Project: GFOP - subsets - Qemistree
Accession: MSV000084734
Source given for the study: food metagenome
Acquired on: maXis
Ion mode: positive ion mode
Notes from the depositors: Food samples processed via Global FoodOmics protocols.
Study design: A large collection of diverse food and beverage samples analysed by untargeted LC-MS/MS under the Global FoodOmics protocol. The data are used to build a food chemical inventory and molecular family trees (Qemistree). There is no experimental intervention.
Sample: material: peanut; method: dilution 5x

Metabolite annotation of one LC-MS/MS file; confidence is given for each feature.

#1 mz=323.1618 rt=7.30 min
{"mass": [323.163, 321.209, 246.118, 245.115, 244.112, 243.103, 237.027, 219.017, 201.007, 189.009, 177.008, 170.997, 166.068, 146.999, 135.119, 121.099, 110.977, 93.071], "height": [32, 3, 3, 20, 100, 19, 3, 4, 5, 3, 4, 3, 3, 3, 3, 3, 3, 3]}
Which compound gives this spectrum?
Not annotated.

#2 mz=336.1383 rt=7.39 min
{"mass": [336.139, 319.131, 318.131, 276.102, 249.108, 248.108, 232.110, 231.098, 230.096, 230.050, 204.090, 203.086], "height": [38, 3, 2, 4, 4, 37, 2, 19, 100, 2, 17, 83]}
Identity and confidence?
Ion C24H18NO+, likely [M+H]+ of C24H17NO; structure open.
Candidates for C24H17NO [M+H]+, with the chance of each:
  (4,6-diphenyl-2-pyridinyl)-phenylmethanone, O=C(c1ccccc1)c1cc(-c2ccccc2)cc(-c2ccccc2)n1 21%
  (3,5-diphenyl-2-pyridinyl)-phenylmethanone, O=C(c1ccccc1)c1ncc(-c2ccccc2)cc1-c1ccccc1 8%
  O=C(c1ccccc1)c1cc(-c2ccccc2)c(-c2ccccc2)cn1 (in silico) 4%
  something else 67%

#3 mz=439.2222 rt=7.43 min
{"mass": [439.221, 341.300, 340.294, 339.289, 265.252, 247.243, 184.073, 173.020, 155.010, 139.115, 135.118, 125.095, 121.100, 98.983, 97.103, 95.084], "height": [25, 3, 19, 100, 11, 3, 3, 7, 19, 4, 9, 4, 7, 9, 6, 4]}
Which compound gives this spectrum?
No annotation.
